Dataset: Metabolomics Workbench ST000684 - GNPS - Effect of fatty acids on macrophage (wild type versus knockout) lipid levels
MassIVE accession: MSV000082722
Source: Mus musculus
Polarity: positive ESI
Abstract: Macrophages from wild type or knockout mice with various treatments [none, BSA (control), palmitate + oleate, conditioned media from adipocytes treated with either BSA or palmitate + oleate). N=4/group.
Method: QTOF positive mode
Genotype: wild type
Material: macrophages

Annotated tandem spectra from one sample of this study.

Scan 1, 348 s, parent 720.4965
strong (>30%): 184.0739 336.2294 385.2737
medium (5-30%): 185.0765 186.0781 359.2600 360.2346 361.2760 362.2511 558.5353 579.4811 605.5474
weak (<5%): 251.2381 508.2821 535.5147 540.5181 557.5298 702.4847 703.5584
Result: Ion formula C41H71NO7P+; adduct and structure open. Likely class: Glycerophospholipids.
Peak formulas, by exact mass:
m/z 184.0739 C5H15NO4P+
m/z 336.2294 C16H35NO4P+
m/z 385.2737 C25H37O3+
m/z 557.5298 C38H69O2+ loss of C3H2NO5P

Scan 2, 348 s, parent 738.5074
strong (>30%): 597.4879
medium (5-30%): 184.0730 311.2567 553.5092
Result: Ion formula C41H73NO8P+; adduct and structure open. Likely class: Glycerophospholipids.
Peak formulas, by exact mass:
m/z 184.0730 C5H15NO4P+
m/z 311.2567 C19H35O3+
m/z 597.4879 C39H65O4+ loss of C2H8NO4P

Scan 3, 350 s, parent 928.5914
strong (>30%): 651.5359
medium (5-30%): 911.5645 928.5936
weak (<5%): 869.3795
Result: Lipid: PI 40:6 (C49H83O13P, [M+NH4]+).
Peak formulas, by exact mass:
m/z 651.5359 C43H71O4+
m/z 911.5645 C49H84O13P+ loss of NH3
m/z 928.5936 precursor

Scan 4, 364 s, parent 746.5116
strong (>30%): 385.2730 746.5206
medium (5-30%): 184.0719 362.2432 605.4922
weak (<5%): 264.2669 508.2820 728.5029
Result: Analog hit: PE O-40:7 | [M+H]+ | delta -30.0470 | -C2H6. That gives C43H72NO7P ([M+H]+). The scaffold is a hypothesis.
Peak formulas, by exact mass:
m/z 184.0719 C9H12O4+•
m/z 264.2669 C18H34N+
m/z 362.2432 C18H37NO4P+
m/z 508.2820 C27H43NO6P+
m/z 605.4922 C41H65O3+ loss of C2H8NO4P

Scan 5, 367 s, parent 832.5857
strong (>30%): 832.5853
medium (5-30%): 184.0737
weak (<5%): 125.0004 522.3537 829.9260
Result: Likely formula C48H82NO8P ([M+H]+, ion C48H83NO8P+). Likely class: Glycerophospholipids.
Peak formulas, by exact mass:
m/z 125.0004 C2H6O4P+
m/z 184.0737 C5H15NO4P+
m/z 832.5853 precursor

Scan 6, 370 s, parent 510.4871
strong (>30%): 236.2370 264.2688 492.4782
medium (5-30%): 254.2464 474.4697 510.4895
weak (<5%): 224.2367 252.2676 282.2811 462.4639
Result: Cer 32:1;O2, C32H63NO3, [M+H]+; ceramide by its class-specific fragments.
Peak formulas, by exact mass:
m/z 236.2370 C16H30N+
m/z 252.2676 C17H34N+
m/z 254.2464 C16H32NO+
m/z 264.2688 C18H34N+
m/z 492.4782 C32H62NO2+ loss of H2O
m/z 510.4895 precursor

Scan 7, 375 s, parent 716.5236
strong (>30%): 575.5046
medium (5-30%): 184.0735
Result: Ion formula C39H75NO8P+; adduct and structure open. Likely class: Glycerophospholipids.
Peak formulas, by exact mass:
m/z 184.0735 C5H15NO4P+
m/z 575.5046 C37H67O4+ loss of C2H8NO4P

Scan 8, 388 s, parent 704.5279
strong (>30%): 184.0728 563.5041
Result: Ion formula C38H75NO8P+; adduct and structure open. Likely class: Glycerophospholipids.
Peak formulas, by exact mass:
m/z 184.0728 C5H15NO4P+
m/z 563.5041 C36H67O4+ loss of C2H8NO4P

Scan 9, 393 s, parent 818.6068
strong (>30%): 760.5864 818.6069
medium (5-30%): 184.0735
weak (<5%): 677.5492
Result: Level 3: PC O-40:7 | C48H84NO7P | [M+H]+.
Peak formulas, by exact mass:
m/z 184.0735 C5H15NO4P+
m/z 818.6069 precursor

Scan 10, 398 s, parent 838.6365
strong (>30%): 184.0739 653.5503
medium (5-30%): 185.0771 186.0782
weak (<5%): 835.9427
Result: PC 40:4, C48H88NO8P, [M+H]+; phosphatidylcholine by its class-specific fragments.
Peak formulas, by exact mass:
m/z 184.0739 C5H15NO4P+

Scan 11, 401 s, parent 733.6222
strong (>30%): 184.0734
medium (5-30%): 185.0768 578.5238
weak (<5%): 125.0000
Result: Lipid SM 36:0;O2 (C41H85N2O6P, [M+H]+); chains and positions are not fixed.
Peak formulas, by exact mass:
m/z 184.0734 C5H15NO4P+
m/z 578.5238 C33H73NO4P+ loss of C8H13NO2

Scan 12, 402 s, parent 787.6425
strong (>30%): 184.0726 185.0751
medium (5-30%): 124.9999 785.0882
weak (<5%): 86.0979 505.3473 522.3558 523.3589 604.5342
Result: No confident match or formula.

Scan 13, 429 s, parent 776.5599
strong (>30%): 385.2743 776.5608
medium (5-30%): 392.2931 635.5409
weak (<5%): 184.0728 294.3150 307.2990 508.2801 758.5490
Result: Ion formula C45H79NO7P+; adduct and structure open. Likely class: Glycerophospholipids.
Peak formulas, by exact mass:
m/z 184.0728 C5H15NO4P+
m/z 307.2990 C21H39O+
m/z 385.2743 C25H37O3+
m/z 508.2801 C27H43NO6P+
m/z 635.5409 C43H71O3+ loss of C2H8NO4P
m/z 758.5490 C45H77NO6P+ loss of H2O
m/z 776.5608 precursor

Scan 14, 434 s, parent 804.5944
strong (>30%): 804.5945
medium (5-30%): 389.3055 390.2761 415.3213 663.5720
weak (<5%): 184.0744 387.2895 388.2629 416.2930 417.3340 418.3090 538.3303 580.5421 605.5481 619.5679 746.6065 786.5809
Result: Ion formula C47H83NO7P+; adduct and structure open. Likely class: Glycerophospholipids.
Peak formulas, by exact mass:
m/z 387.2895 C25H39O3+
m/z 389.3055 C25H41O3+
m/z 390.2761 C20H41NO4P+
m/z 415.3213 C27H43O3+
m/z 417.3340 C27H45O3+
m/z 538.3303 C29H49NO6P+
m/z 605.5481 C39H73O4+ loss of C8H10NO3P
m/z 663.5720 C45H75O3+ loss of C2H8NO4P
m/z 786.5809 C47H81NO6P+ loss of H2O
m/z 804.5945 precursor

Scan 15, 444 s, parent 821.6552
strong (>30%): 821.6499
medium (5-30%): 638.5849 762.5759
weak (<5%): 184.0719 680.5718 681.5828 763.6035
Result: Likely formula C46H91N2O6P ([M+Na]+, ion C46H91N2NaO6P+). Likely class: Sphingolipids.
Peak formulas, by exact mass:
m/z 762.5759 C43H82NNaO6P+ loss of C3H9N
m/z 821.6499 precursor

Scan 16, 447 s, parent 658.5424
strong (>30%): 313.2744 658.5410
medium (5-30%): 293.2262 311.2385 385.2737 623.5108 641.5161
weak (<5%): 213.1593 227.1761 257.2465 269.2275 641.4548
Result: C41H68O5, [M+NH4]+: DG 16:0_22:6 or an isomer (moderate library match). Chain lengths come from the fragments; sn-positions and double-bond positions are open. Class: diacylglycerol.
Peak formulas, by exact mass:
m/z 257.2465 C16H33O2+
m/z 269.2275 C20H29+
m/z 293.2262 C22H29+
m/z 313.2744 C19H37O3+
m/z 385.2737 C25H37O3+
m/z 641.5161 C41H69O5+ loss of NH3
m/z 658.5410 precursor

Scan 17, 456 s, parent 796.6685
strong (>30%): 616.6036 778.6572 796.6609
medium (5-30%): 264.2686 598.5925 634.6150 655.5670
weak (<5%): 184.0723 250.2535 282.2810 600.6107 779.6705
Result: Likely formula C47H89NO8 ([M+H]+, ion C47H90NO8+). Likely class: Sphingolipids.
Peak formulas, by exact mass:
m/z 264.2686 C18H34N+
m/z 598.5925 C41H76NO+ loss of C6H14O7
m/z 616.6036 C41H78NO2+ loss of C6H12O6
m/z 634.6150 C41H80NO3+ loss of C6H10O5
m/z 778.6572 C47H88NO7+ loss of H2O
m/z 796.6609 precursor

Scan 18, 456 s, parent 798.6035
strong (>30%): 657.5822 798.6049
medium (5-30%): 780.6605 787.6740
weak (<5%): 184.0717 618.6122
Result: [M+H]+ of PE 40:3, C45H84NO8P (rule-based lipid annotation).
Peak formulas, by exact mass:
m/z 657.5822 C43H77O4+ loss of C2H8NO4P
m/z 798.6049 precursor

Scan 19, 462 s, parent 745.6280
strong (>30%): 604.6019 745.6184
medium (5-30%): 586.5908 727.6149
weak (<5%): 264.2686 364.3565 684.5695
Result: Likely formula C42H85N2O6P ([M+H]+, ion C42H86N2O6P+). Likely class: Organic phosphoric acids and derivatives.
Peak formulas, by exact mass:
m/z 264.2686 C18H34N+
m/z 586.5908 C40H76NO+ loss of C2H10NO5P
m/z 604.6019 C40H78NO2+ loss of C2H8NO4P
m/z 745.6184 precursor

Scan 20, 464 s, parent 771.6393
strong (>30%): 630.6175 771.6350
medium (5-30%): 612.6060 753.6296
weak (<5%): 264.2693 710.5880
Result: Likely formula C44H87N2O6P ([M+H]+, ion C44H88N2O6P+). Likely class: Organic phosphoric acids and derivatives.
Peak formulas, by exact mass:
m/z 264.2693 C18H34N+
m/z 612.6060 C42H78NO+ loss of C2H10NO5P
m/z 630.6175 C42H80NO2+ loss of C2H8NO4P
m/z 753.6296 C44H86N2O5P+ loss of H2O
m/z 771.6350 precursor

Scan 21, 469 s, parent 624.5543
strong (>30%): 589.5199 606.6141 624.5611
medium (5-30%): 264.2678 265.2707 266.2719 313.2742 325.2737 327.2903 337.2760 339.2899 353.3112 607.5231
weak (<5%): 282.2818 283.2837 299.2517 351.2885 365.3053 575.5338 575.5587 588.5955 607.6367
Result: The ion is best explained as C38H74NO5+.
Peak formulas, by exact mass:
m/z 264.2678 C18H34N+
m/z 313.2742 C19H37O3+
m/z 325.2737 C20H37O3+
m/z 327.2903 C20H39O3+
m/z 337.2760 C24H35N+•
m/z 339.2899 C21H39O3+
m/z 351.2885 C22H39O3+
m/z 589.5199 C38H69O4+ loss of H2O + NH3
m/z 624.5611 precursor

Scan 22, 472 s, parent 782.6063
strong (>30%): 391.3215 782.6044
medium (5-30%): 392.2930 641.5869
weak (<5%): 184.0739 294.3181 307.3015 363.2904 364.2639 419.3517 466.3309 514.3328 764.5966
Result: Ion formula C45H85NO7P+; adduct and structure open. Likely class: Glycerophospholipids.
Peak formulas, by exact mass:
m/z 184.0739 C5H15NO4P+
m/z 363.2904 C23H39O3+
m/z 364.2639 C25H34NO+
m/z 391.3215 C25H43O3+
m/z 419.3517 C27H47O3+
m/z 641.5869 C43H77O3+ loss of C2H8NO4P
m/z 764.5966 C45H83NO6P+ loss of H2O
m/z 782.6044 precursor

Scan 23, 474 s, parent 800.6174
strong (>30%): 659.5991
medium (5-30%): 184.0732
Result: Ion formula C45H87NO8P+; adduct and structure open. Likely class: Glycerophospholipids.
Peak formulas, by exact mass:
m/z 184.0732 C5H15NO4P+
m/z 659.5991 C43H79O4+ loss of C2H8NO4P

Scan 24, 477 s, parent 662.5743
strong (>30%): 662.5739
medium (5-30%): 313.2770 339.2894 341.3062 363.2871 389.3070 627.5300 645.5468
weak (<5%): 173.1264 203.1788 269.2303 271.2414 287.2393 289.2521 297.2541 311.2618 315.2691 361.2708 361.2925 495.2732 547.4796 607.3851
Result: Ion formula C41H76NO5+; adduct and structure open. Likely class: Glycerolipids.
Peak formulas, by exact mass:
m/z 203.1788 C15H23+
m/z 271.2414 C20H31+
m/z 289.2521 C20H33O+
m/z 313.2770 C22H35N+•
m/z 315.2691 C22H35O+
m/z 339.2894 C21H39O3+
m/z 341.3062 C21H41O3+
m/z 363.2871 C23H39O3+
m/z 645.5468 C41H73O5+ loss of NH3
m/z 662.5739 precursor

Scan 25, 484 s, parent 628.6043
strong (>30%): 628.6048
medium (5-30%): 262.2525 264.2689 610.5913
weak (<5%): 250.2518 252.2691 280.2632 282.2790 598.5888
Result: Ion formula C42H78NO2+; adduct and structure open. Likely class: Sphingolipids.
Peak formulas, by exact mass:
m/z 250.2518 C17H32N+
m/z 252.2691 C17H34N+
m/z 262.2525 C18H32N+
m/z 264.2689 C18H34N+
m/z 280.2632 C18H34NO+
m/z 282.2790 C18H36NO+
m/z 598.5888 C41H76NO+ loss of CH2O
m/z 610.5913 C42H76NO+ loss of H2O
m/z 628.6048 precursor
